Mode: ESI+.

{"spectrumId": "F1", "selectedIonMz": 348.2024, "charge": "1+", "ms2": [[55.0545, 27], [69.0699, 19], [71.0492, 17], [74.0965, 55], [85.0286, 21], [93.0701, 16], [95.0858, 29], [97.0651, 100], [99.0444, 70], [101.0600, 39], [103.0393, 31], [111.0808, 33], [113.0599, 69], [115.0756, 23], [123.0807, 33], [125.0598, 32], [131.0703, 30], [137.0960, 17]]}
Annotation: The ion is C16H30NO7+. Retention time: 294 s.
Peak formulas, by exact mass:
  137.0960 = C9H13O+
  131.0703 = C6H11O3+
  125.0598 = C7H9O2+
  123.0807 = C8H11O+
  115.0756 = C6H11O2+
  113.0599 = C6H9O2+
  111.0808 = C7H11O+
  103.0393 = C4H7O3+
  101.0600 = C5H9O2+
  99.0444 = C5H7O2+
  97.0651 = C6H9O+
  95.0858 = C7H11+
  93.0701 = C7H9+
  85.0286 = C4H5O2+
  71.0492 = C4H7O+
  69.0699 = C5H9+
  55.0545 = C4H7+

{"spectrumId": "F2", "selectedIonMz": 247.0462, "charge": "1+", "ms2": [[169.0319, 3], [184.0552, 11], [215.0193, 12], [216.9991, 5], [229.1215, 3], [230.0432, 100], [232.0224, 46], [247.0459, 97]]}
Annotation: C10H15O3S2+; most likely C10H14O3S2 as [M+H]+. No structure assigned. Retention time: 294 s.
Peak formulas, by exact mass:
  247.0459 = C10H15O3S2+ precursor
  232.0224 = C9H12O3S2+•
  230.0432 = C10H14O2S2+•
  216.9991 = C8H9O3S2+ (loss of C2H6)
  215.0193 = C9H11O2S2+ (loss of CH4O)
  184.0552 = C9H12O2S+•

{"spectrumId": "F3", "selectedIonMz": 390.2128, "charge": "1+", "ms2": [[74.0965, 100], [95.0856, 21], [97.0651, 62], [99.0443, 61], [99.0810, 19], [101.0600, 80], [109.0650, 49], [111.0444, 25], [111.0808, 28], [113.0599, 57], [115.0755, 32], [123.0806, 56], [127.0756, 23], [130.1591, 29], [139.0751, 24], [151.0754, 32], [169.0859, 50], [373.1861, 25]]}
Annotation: The ion is C18H32NO8+. Retention time: 295 s.
Peak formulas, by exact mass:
  373.1861 = C18H29O8+ (loss of NH3)
  169.0859 = C9H13O3+
  151.0754 = C9H11O2+
  139.0751 = C8H11O2+
  127.0756 = C7H11O2+
  123.0806 = C8H11O+
  115.0755 = C6H11O2+
  113.0599 = C6H9O2+
  111.0808 = C7H11O+
  111.0444 = C6H7O2+
  109.0650 = C7H9O+
  101.0600 = C5H9O2+
  99.0810 = C6H11O+
  99.0443 = C5H7O2+
  97.0651 = C6H9O+
  95.0856 = C7H11+

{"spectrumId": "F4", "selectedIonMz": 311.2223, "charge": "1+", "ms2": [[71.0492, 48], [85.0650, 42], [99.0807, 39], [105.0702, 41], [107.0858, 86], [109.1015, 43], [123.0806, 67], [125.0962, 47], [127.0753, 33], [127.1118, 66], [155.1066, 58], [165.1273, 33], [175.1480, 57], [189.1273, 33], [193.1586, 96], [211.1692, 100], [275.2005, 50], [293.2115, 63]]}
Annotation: The ion is C18H31O4+. Retention time: 297 s.
Peak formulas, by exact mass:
  293.2115 = C18H29O3+ (loss of H2O)
  275.2005 = C18H27O2+ (loss of 2 H2O)
  211.1692 = C13H23O2+
  193.1586 = C13H21O+
  175.1480 = C13H19+
  165.1273 = C11H17O+
  155.1066 = C9H15O2+
  127.1118 = C8H15O+
  127.0753 = C7H11O2+
  125.0962 = C8H13O+
  123.0806 = C8H11O+
  109.1015 = C8H13+
  107.0858 = C8H11+
  105.0702 = C8H9+
  99.0807 = C6H11O+
  85.0650 = C5H9O+
  71.0492 = C4H7O+

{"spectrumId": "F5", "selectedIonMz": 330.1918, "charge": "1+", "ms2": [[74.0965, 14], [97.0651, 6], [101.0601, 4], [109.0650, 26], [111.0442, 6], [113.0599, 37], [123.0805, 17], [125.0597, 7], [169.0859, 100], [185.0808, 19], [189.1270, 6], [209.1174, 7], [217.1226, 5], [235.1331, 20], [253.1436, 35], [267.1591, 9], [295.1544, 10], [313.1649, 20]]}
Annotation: The ion is C16H28NO6+. Retention time: 298 s.
Peak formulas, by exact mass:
  313.1649 = C16H25O6+ (loss of NH3)
  295.1544 = C16H23O5+ (loss of H2O + NH3)
  267.1591 = C15H23O4+ (loss of CH5NO2)
  253.1436 = C14H21O4+ (loss of C2H7NO2)
  235.1331 = C14H19O3+ (loss of C2H9NO3)
  217.1226 = C14H17O2+
  209.1174 = C12H17O3+
  189.1270 = C13H17O+
  185.0808 = C9H13O4+
  169.0859 = C9H13O3+
  125.0597 = C7H9O2+
  123.0805 = C8H11O+
  113.0599 = C6H9O2+
  111.0442 = C6H7O2+
  109.0650 = C7H9O+
  101.0601 = C5H9O2+
  97.0651 = C6H9O+

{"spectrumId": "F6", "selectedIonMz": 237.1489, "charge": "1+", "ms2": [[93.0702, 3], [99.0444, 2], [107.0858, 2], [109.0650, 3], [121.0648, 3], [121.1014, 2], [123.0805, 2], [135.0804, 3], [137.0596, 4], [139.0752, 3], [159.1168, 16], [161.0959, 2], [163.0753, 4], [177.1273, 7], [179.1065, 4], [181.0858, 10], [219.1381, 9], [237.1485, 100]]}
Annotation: C14H21O3+; most likely C14H20O3 as [M+H]+. No structure assigned. Retention time: 298 s.
Peak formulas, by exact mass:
  237.1485 = C14H21O3+ precursor
  219.1381 = C14H19O2+ (loss of H2O)
  181.0858 = C10H13O3+ (loss of C4H8)
  179.1065 = C11H15O2+ (loss of C3H6O)
  177.1273 = C12H17O+ (loss of C2H4O2)
  163.0753 = C10H11O2+ (loss of C4H10O)
  161.0959 = C11H13O+ (loss of C3H8O2)
  159.1168 = C12H15+ (loss of C2H6O3)
  139.0752 = C8H11O2+ (loss of C6H10O)
  137.0596 = C8H9O2+
  135.0804 = C9H11O+
  123.0805 = C8H11O+
  121.1014 = C9H13+
  121.0648 = C8H9O+
  109.0650 = C7H9O+
  107.0858 = C8H11+
  99.0444 = C5H7O2+
  93.0702 = C7H9+

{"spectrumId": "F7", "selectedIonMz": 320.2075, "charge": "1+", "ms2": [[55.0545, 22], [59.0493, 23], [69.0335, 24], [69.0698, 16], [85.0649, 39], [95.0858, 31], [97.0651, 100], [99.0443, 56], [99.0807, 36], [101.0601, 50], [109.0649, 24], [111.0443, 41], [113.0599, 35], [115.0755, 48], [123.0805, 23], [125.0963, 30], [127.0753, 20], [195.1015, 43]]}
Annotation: C15H30NO6+; most likely C15H26O6 as [M+NH4]+. No structure assigned. Retention time: 299 s.
Structure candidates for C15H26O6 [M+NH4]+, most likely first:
  CC1(C)OCC(C2OC(C)(C)OC2C2COC(C)(C)O2)O1, p=0.23
  CC1(C)OCC(C2OC(C)(C)OC3COC(C)(C)OC32)O1, p=0.04
  none of these, p=0.73
Peak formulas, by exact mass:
  127.0753 = C7H11O2+
  125.0963 = C8H13O+
  123.0805 = C8H11O+
  115.0755 = C6H11O2+
  113.0599 = C6H9O2+
  111.0443 = C6H7O2+
  109.0649 = C7H9O+
  101.0601 = C5H9O2+
  99.0807 = C6H11O+
  99.0443 = C5H7O2+
  97.0651 = C6H9O+
  95.0858 = C7H11+
  85.0649 = C5H9O+
  69.0698 = C5H9+
  69.0335 = C4H5O+
  59.0493 = C3H7O+
  55.0545 = C4H7+

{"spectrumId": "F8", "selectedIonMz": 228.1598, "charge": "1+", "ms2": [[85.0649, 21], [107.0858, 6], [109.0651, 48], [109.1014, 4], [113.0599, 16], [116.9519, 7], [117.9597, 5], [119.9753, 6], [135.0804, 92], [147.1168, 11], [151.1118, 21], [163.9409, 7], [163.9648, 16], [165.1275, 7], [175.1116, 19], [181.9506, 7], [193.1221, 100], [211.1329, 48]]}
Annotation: C12H22NO3+; most likely C12H18O3 as [M+NH4]+. No structure assigned. Retention time: 299 s.
Peak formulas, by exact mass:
  211.1329 = C12H19O3+ (loss of NH3)
  193.1221 = C12H17O2+ (loss of H2O + NH3)
  175.1116 = C12H15O+ (loss of 2 H2O + NH3)
  165.1275 = C11H17O+ (loss of CH5NO2)
  151.1118 = C10H15O+ (loss of C2H7NO2)
  147.1168 = C11H15+ (loss of CH7NO3)
  135.0804 = C9H11O+ (loss of C3H11NO2)
  113.0599 = C6H9O2+
  109.1014 = C8H13+
  109.0651 = C7H9O+
  107.0858 = C8H11+
  85.0649 = C5H9O+

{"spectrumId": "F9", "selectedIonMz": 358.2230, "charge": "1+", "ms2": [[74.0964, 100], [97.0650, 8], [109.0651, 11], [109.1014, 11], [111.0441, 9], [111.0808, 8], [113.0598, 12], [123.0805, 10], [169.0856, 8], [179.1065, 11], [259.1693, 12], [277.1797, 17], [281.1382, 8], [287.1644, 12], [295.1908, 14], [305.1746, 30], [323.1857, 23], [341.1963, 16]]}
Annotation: The ion is C18H32NO6+. Retention time: 300 s.
Peak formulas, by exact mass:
  341.1963 = C18H29O6+ (loss of NH3)
  323.1857 = C18H27O5+ (loss of H2O + NH3)
  305.1746 = C18H25O4+ (loss of 2 H2O + NH3)
  295.1908 = C17H27O4+ (loss of CH5NO2)
  287.1644 = C18H23O3+ (loss of H9NO3)
  281.1382 = C15H21O5+ (loss of C3H11NO)
  277.1797 = C17H25O3+ (loss of CH7NO3)
  259.1693 = C17H23O2+ (loss of CH9NO4)
  179.1065 = C11H15O2+
  169.0856 = C9H13O3+
  123.0805 = C8H11O+
  113.0598 = C6H9O2+
  111.0808 = C7H11O+
  111.0441 = C6H7O2+
  109.1014 = C8H13+
  109.0651 = C7H9O+
  97.0650 = C6H9O+

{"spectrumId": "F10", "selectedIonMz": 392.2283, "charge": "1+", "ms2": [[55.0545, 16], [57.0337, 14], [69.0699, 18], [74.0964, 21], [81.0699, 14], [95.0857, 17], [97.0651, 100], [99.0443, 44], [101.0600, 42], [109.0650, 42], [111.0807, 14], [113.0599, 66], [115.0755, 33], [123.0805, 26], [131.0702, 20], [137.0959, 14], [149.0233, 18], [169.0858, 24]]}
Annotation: The ion is C18H34NO8+. Retention time: 300 s.
Peak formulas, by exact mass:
  169.0858 = C9H13O3+
  149.0233 = C8H5O3+
  137.0959 = C9H13O+
  131.0702 = C6H11O3+
  123.0805 = C8H11O+
  115.0755 = C6H11O2+
  113.0599 = C6H9O2+
  111.0807 = C7H11O+
  109.0650 = C7H9O+
  101.0600 = C5H9O2+
  99.0443 = C5H7O2+
  97.0651 = C6H9O+
  95.0857 = C7H11+
  81.0699 = C6H9+
  69.0699 = C5H9+
  57.0337 = C3H5O+
  55.0545 = C4H7+

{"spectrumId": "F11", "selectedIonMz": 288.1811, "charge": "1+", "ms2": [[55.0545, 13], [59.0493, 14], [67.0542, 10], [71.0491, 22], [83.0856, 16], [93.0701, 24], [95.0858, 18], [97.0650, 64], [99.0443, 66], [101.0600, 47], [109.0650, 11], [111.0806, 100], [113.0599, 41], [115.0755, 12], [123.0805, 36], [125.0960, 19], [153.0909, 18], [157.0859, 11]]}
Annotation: The ion is C14H26NO5+. Retention time: 301 s.
Peak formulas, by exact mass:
  157.0859 = C8H13O3+
  153.0909 = C9H13O2+
  125.0960 = C8H13O+
  123.0805 = C8H11O+
  115.0755 = C6H11O2+
  113.0599 = C6H9O2+
  111.0806 = C7H11O+
  109.0650 = C7H9O+
  101.0600 = C5H9O2+
  99.0443 = C5H7O2+
  97.0650 = C6H9O+
  95.0858 = C7H11+
  93.0701 = C7H9+
  83.0856 = C6H11+
  71.0491 = C4H7O+
  67.0542 = C5H7+
  59.0493 = C3H7O+
  55.0545 = C4H7+

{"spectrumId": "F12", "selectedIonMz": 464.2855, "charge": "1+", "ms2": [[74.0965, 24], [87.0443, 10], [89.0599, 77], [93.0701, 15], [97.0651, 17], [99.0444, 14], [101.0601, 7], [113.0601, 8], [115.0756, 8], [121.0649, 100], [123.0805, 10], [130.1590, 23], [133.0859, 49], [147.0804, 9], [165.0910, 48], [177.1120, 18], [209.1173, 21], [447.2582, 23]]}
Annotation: The ion is C22H42NO9+. Retention time: 301 s.
Peak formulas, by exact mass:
  447.2582 = C22H39O9+ (loss of NH3)
  209.1173 = C12H17O3+
  177.1120 = C8H17O4+
  165.0910 = C10H13O2+
  147.0804 = C10H11O+
  133.0859 = C6H13O3+
  123.0805 = C8H11O+
  121.0649 = C8H9O+
  115.0756 = C6H11O2+
  113.0601 = C6H9O2+
  101.0601 = C5H9O2+
  99.0444 = C5H7O2+
  97.0651 = C6H9O+
  93.0701 = C7H9+
  89.0599 = C4H9O2+
  87.0443 = C4H7O2+

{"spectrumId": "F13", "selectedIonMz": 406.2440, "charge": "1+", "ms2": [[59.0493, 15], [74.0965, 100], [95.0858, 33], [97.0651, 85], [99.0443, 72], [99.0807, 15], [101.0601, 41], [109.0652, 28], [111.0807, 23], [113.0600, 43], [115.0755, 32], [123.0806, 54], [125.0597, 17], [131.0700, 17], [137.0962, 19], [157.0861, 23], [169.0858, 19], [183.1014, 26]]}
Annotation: The ion is C19H36NO8+. Retention time: 301 s.
Peak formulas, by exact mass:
  183.1014 = C10H15O3+
  169.0858 = C9H13O3+
  157.0861 = C8H13O3+
  137.0962 = C9H13O+
  131.0700 = C6H11O3+
  125.0597 = C7H9O2+
  123.0806 = C8H11O+
  115.0755 = C6H11O2+
  113.0600 = C6H9O2+
  111.0807 = C7H11O+
  109.0652 = C7H9O+
  101.0601 = C5H9O2+
  99.0807 = C6H11O+
  99.0443 = C5H7O2+
  97.0651 = C6H9O+
  95.0858 = C7H11+
  59.0493 = C3H7O+

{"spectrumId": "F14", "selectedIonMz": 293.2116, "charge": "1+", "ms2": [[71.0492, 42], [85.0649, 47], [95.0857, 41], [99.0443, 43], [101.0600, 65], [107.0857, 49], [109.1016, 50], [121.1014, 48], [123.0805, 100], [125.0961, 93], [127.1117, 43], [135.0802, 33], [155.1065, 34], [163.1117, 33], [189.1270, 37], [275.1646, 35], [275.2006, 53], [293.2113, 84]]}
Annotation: The ion is C18H29O3+. Retention time: 302 s.
Peak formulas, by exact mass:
  293.2113 = C18H29O3+ precursor
  275.2006 = C18H27O2+ (loss of H2O)
  189.1270 = C13H17O+
  163.1117 = C11H15O+
  155.1065 = C9H15O2+
  135.0802 = C9H11O+
  127.1117 = C8H15O+
  125.0961 = C8H13O+
  123.0805 = C8H11O+
  121.1014 = C9H13+
  109.1016 = C8H13+
  107.0857 = C8H11+
  101.0600 = C5H9O2+
  99.0443 = C5H7O2+
  95.0857 = C7H11+
  85.0649 = C5H9O+
  71.0492 = C4H7O+

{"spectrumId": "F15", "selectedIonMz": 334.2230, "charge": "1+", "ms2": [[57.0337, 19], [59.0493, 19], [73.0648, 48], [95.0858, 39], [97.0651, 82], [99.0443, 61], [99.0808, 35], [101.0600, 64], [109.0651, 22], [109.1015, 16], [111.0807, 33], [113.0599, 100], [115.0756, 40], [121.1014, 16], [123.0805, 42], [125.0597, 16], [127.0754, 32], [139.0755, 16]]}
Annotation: C16H32NO6+; most likely C16H28O6 as [M+NH4]+. No structure assigned. Retention time: 302 s.
Peak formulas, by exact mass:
  139.0755 = C8H11O2+
  127.0754 = C7H11O2+
  125.0597 = C7H9O2+
  123.0805 = C8H11O+
  121.1014 = C9H13+
  115.0756 = C6H11O2+
  113.0599 = C6H9O2+
  111.0807 = C7H11O+
  109.1015 = C8H13+
  109.0651 = C7H9O+
  101.0600 = C5H9O2+
  99.0808 = C6H11O+
  99.0443 = C5H7O2+
  97.0651 = C6H9O+
  95.0858 = C7H11+
  73.0648 = C4H9O+
  59.0493 = C3H7O+
  57.0337 = C3H5O+

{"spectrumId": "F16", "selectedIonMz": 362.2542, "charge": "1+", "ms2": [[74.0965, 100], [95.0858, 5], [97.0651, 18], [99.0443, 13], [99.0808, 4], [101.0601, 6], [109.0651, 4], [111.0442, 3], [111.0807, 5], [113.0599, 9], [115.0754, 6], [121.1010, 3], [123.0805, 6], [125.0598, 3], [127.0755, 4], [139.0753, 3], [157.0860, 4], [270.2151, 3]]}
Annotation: The ion is C18H36NO6+. Retention time: 302 s.
Peak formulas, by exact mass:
  157.0860 = C8H13O3+
  123.0805 = C8H11O+
  115.0754 = C6H11O2+
  113.0599 = C6H9O2+
  111.0807 = C7H11O+
  109.0651 = C7H9O+
  101.0601 = C5H9O2+
  99.0808 = C6H11O+
  99.0443 = C5H7O2+
  97.0651 = C6H9O+
  95.0858 = C7H11+

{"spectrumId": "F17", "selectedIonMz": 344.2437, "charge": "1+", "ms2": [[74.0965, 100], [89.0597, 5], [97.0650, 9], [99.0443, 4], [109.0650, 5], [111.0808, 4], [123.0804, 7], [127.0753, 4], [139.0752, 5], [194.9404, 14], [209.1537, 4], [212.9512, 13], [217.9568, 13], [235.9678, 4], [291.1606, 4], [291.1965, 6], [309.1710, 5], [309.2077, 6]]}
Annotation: The ion is C18H34NO5+. Retention time: 302 s.
Peak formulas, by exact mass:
  309.2077 = C18H29O4+ (loss of H2O + NH3)
  291.1965 = C18H27O3+ (loss of 2 H2O + NH3)
  209.1537 = C13H21O2+
  139.0752 = C8H11O2+
  127.0753 = C7H11O2+
  123.0804 = C8H11O+
  111.0808 = C7H11O+
  109.0650 = C7H9O+
  99.0443 = C5H7O2+
  97.0650 = C6H9O+

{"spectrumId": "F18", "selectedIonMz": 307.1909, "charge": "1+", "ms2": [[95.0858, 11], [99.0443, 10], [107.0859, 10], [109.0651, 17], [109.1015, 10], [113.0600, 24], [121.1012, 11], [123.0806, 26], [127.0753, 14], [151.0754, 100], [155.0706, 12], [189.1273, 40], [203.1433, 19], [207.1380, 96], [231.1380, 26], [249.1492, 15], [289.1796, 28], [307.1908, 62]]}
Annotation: The ion is C18H27O4+. Retention time: 303 s.
Peak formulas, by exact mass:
  307.1908 = C18H27O4+ precursor
  289.1796 = C18H25O3+ (loss of H2O)
  249.1492 = C15H21O3+ (loss of C3H6O)
  231.1380 = C15H19O2+ (loss of C3H8O2)
  207.1380 = C13H19O2+
  203.1433 = C14H19O+
  189.1273 = C13H17O+
  155.0706 = C8H11O3+
  151.0754 = C9H11O2+
  127.0753 = C7H11O2+
  123.0806 = C8H11O+
  121.1012 = C9H13+
  113.0600 = C6H9O2+
  109.1015 = C8H13+
  109.0651 = C7H9O+
  107.0859 = C8H11+
  99.0443 = C5H7O2+
  95.0858 = C7H11+

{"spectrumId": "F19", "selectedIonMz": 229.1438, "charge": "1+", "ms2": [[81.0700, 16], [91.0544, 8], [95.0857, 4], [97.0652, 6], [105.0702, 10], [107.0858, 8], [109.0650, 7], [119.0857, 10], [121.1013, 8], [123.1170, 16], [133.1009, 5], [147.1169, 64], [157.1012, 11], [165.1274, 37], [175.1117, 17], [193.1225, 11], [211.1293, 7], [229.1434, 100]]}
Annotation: C12H20O4, [M+H]+: FA 12:2;O2 or an isomer (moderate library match). Retention time: 304 s.
Peak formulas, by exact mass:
  229.1434 = C12H21O4+ precursor
  193.1225 = C12H17O2+ (loss of 2 H2O)
  175.1117 = C12H15O+ (loss of 3 H2O)
  165.1274 = C11H17O+ (loss of CH2O2 + H2O)
  157.1012 = C12H13+ (loss of H8O4)
  147.1169 = C11H15+ (loss of CH6O4)
  133.1009 = C10H13+ (loss of C2H8O4)
  123.1170 = C9H15+
  121.1013 = C9H13+
  119.0857 = C9H11+
  109.0650 = C7H9O+
  107.0858 = C8H11+
  105.0702 = C8H9+
  97.0652 = C6H9O+
  95.0857 = C7H11+
  91.0544 = C7H7+
  81.0700 = C6H9+

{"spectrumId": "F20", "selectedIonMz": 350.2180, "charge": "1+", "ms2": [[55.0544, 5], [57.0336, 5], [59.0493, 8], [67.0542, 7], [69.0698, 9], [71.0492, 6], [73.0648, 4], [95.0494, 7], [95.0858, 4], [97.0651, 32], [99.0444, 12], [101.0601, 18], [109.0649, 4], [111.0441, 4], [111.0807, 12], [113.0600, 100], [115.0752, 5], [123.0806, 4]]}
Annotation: C16H32NO7+; most likely C16H28O7 as [M+NH4]+. No structure assigned. Retention time: 305 s.
Peak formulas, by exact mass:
  115.0752 = C6H11O2+
  113.0600 = C6H9O2+
  111.0807 = C7H11O+
  111.0441 = C6H7O2+
  109.0649 = C7H9O+
  101.0601 = C5H9O2+
  99.0444 = C5H7O2+
  97.0651 = C6H9O+
  95.0858 = C7H11+
  95.0494 = C6H7O+
  71.0492 = C4H7O+
  69.0698 = C5H9+
  67.0542 = C5H7+
  59.0493 = C3H7O+
  57.0336 = C3H5O+
  55.0544 = C4H7+

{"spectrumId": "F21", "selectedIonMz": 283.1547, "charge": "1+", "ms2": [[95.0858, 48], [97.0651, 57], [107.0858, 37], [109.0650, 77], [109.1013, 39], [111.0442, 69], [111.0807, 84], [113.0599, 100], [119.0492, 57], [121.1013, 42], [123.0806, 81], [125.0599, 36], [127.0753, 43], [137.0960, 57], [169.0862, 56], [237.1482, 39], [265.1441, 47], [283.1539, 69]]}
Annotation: The ion is C15H23O5+. Retention time: 306 s.
Peak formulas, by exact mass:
  283.1539 = C15H23O5+ precursor
  265.1441 = C15H21O4+ (loss of H2O)
  237.1482 = C14H21O3+ (loss of CH2O2)
  169.0862 = C9H13O3+
  137.0960 = C9H13O+
  127.0753 = C7H11O2+
  125.0599 = C7H9O2+
  123.0806 = C8H11O+
  121.1013 = C9H13+
  119.0492 = C8H7O+
  113.0599 = C6H9O2+
  111.0807 = C7H11O+
  111.0442 = C6H7O2+
  109.1013 = C8H13+
  109.0650 = C7H9O+
  107.0858 = C8H11+
  97.0651 = C6H9O+
  95.0858 = C7H11+

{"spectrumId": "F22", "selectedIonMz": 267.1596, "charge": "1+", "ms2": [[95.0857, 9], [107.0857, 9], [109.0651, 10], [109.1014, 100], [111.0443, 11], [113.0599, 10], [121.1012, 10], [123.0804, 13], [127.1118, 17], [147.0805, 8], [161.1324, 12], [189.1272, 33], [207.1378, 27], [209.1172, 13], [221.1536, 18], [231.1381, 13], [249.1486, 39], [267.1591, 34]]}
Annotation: The ion is C15H23O4+. Retention time: 307 s.
Peak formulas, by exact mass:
  267.1591 = C15H23O4+ precursor
  249.1486 = C15H21O3+ (loss of H2O)
  231.1381 = C15H19O2+ (loss of 2 H2O)
  221.1536 = C14H21O2+ (loss of CH2O2)
  209.1172 = C12H17O3+ (loss of C3H6O)
  207.1378 = C13H19O2+ (loss of C2H4O2)
  189.1272 = C13H17O+ (loss of C2H6O3)
  161.1324 = C12H17+
  147.0805 = C10H11O+
  127.1118 = C8H15O+
  123.0804 = C8H11O+
  121.1012 = C9H13+
  113.0599 = C6H9O2+
  111.0443 = C6H7O2+
  109.1014 = C8H13+
  109.0651 = C7H9O+
  107.0857 = C8H11+
  95.0857 = C7H11+

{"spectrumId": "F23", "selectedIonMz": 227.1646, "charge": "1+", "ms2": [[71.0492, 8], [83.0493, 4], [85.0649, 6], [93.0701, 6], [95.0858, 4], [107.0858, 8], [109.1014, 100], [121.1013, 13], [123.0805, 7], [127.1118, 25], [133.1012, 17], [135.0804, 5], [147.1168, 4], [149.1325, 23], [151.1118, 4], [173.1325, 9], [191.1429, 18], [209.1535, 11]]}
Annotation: C13H23O3+; most likely C13H22O3 as [M+H]+. No structure assigned. Retention time: 308 s.
Peak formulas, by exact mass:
  209.1535 = C13H21O2+ (loss of H2O)
  191.1429 = C13H19O+ (loss of 2 H2O)
  173.1325 = C13H17+ (loss of 3 H2O)
  151.1118 = C10H15O+ (loss of C3H8O2)
  149.1325 = C11H17+ (loss of C2H6O3)
  133.1012 = C10H13+ (loss of C3H10O3)
  127.1118 = C8H15O+
  123.0805 = C8H11O+
  121.1013 = C9H13+
  109.1014 = C8H13+
  107.0858 = C8H11+
  93.0701 = C7H9+
  85.0649 = C5H9O+
  83.0493 = C5H7O+
  71.0492 = C4H7O+

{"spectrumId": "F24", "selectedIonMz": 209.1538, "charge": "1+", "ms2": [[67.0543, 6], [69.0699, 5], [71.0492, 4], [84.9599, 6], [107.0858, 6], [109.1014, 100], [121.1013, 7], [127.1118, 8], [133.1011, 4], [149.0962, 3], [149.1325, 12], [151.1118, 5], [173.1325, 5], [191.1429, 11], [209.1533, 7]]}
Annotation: The ion is C13H21O2+. Retention time: 308 s.
Peak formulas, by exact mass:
  209.1533 = C13H21O2+ precursor
  191.1429 = C13H19O+ (loss of H2O)
  173.1325 = C13H17+ (loss of 2 H2O)
  151.1118 = C10H15O+ (loss of C3H6O)
  149.1325 = C11H17+ (loss of C2H4O2)
  127.1118 = C8H15O+ (loss of C5H6O)
  121.1013 = C9H13+ (loss of C4H8O2)
  109.1014 = C8H13+
  107.0858 = C8H11+
  69.0699 = C5H9+
  67.0543 = C5H7+

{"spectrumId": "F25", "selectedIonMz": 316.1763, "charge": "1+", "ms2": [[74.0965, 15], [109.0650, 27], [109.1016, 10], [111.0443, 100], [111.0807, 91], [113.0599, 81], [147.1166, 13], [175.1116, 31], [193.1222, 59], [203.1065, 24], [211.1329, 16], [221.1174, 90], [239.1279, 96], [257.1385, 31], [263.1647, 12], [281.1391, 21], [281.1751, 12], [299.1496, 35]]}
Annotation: The ion is C15H26NO6+. Retention time: 309 s.
Peak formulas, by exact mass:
  299.1496 = C15H23O6+ (loss of NH3)
  281.1391 = C15H21O5+ (loss of H2O + NH3)
  257.1385 = C13H21O5+ (loss of C2H5NO)
  239.1279 = C13H19O4+ (loss of C2H7NO2)
  221.1174 = C13H17O3+ (loss of C2H9NO3)
  211.1329 = C12H19O3+
  203.1065 = C13H15O2+
  193.1222 = C12H17O2+
  175.1116 = C12H15O+
  147.1166 = C11H15+
  113.0599 = C6H9O2+
  111.0807 = C7H11O+
  111.0443 = C6H7O2+
  109.1016 = C8H13+
  109.0650 = C7H9O+

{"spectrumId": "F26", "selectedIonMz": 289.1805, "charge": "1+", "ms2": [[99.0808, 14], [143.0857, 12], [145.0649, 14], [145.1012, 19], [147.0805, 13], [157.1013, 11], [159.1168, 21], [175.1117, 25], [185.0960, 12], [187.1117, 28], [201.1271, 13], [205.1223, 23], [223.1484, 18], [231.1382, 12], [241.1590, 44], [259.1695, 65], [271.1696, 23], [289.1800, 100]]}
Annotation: The ion is C18H25O3+. Retention time: 309 s.
Peak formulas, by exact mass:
  289.1800 = C18H25O3+ precursor
  271.1696 = C18H23O2+ (loss of H2O)
  259.1695 = C17H23O2+ (loss of CH2O)
  241.1590 = C17H21O+ (loss of CH4O2)
  231.1382 = C15H19O2+ (loss of C3H6O)
  223.1484 = C17H19+ (loss of CH6O3)
  205.1223 = C13H17O2+ (loss of C5H8O)
  201.1271 = C14H17O+ (loss of C4H8O2)
  187.1117 = C13H15O+
  185.0960 = C13H13O+
  175.1117 = C12H15O+
  159.1168 = C12H15+
  157.1013 = C12H13+
  147.0805 = C10H11O+
  145.1012 = C11H13+
  145.0649 = C10H9O+
  143.0857 = C11H11+
  99.0808 = C6H11O+

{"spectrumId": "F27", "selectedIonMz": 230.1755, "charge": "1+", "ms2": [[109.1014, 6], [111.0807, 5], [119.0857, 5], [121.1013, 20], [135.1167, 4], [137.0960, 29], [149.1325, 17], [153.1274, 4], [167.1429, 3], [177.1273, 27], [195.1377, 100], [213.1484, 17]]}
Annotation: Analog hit: 2-((1S)-1-Hydroxypentyl)-4-methoxy-2,3-dihydropyran-6-one | CCCCC(O)C1CC(OC)=CC(=O)O1 | [M+NH4]+ | delta -1.9793 | +CH2 -O. Likely C12H20O3, observed as [M+NH4]+. The scaffold is a hypothesis. Retention time: 310 s.
Peak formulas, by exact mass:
  213.1484 = C12H21O3+ (loss of NH3)
  195.1377 = C12H19O2+ (loss of H2O + NH3)
  177.1273 = C12H17O+ (loss of 2 H2O + NH3)
  167.1429 = C11H19O+ (loss of CH5NO2)
  153.1274 = C10H17O+ (loss of C2H7NO2)
  149.1325 = C11H17+ (loss of CH7NO3)
  137.0960 = C9H13O+ (loss of C3H11NO2)
  135.1167 = C10H15+ (loss of C2H9NO3)
  121.1013 = C9H13+
  119.0857 = C9H11+
  111.0807 = C7H11O+
  109.1014 = C8H13+

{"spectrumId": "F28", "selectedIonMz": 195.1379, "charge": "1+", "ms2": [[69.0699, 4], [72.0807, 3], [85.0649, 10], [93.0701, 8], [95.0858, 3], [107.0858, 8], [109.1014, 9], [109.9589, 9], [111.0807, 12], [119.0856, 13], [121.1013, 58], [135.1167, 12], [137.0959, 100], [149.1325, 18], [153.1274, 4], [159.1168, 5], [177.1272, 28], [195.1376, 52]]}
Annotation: The ion is C12H19O2+. Retention time: 310 s.
Peak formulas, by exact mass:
  195.1376 = C12H19O2+ precursor
  177.1272 = C12H17O+ (loss of H2O)
  159.1168 = C12H15+ (loss of 2 H2O)
  153.1274 = C10H17O+ (loss of C2H2O)
  149.1325 = C11H17+ (loss of CH2O2)
  137.0959 = C9H13O+ (loss of C3H6O)
  135.1167 = C10H15+ (loss of C2H4O2)
  121.1013 = C9H13+ (loss of C3H6O2)
  119.0856 = C9H11+ (loss of C3H8O2)
  111.0807 = C7H11O+ (loss of C5H8O)
  109.1014 = C8H13+ (loss of C4H6O2)
  107.0858 = C8H11+ (loss of C4H8O2)
  93.0701 = C7H9+
  85.0649 = C5H9O+
  69.0699 = C5H9+

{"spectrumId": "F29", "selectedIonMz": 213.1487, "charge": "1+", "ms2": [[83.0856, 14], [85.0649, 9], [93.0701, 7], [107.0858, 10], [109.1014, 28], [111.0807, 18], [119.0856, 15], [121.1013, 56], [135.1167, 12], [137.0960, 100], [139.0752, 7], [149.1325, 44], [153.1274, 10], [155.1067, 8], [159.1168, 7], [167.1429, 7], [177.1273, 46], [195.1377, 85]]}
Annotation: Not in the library, but it fragments like 2-((1S)-1-Hydroxypentyl)-4-methoxy-2,3-dihydropyran-6-one (CCCCC(O)C1CC(OC)=CC(=O)O1) offset by -1.9793 = +CH2 -O. Likely C12H20O3, observed as [M+H]+. The formula is firmer than the structure. Possibly an in-source product of F27. Retention time: 311 s.
Peak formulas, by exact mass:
  195.1377 = C12H19O2+ (loss of H2O)
  177.1273 = C12H17O+ (loss of 2 H2O)
  167.1429 = C11H19O+ (loss of CH2O2)
  155.1067 = C9H15O2+ (loss of C3H6O)
  153.1274 = C10H17O+ (loss of C2H4O2)
  149.1325 = C11H17+ (loss of CH2O2 + H2O)
  139.0752 = C8H11O2+ (loss of C4H10O)
  137.0960 = C9H13O+ (loss of C3H8O2)
  135.1167 = C10H15+ (loss of C2H6O3)
  121.1013 = C9H13+ (loss of C3H8O3)
  119.0856 = C9H11+ (loss of C3H10O3)
  111.0807 = C7H11O+
  109.1014 = C8H13+
  107.0858 = C8H11+
  93.0701 = C7H9+
  85.0649 = C5H9O+
  83.0856 = C6H11+

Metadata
Species named by the depositors: Cyanobacteria
Acquired on: Q Exactive
Study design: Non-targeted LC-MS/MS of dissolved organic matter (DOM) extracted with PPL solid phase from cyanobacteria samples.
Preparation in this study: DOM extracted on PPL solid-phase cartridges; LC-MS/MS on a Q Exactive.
Extract: PPL solid phase extraction
Material: dissolved organic matter PPL extract
Project: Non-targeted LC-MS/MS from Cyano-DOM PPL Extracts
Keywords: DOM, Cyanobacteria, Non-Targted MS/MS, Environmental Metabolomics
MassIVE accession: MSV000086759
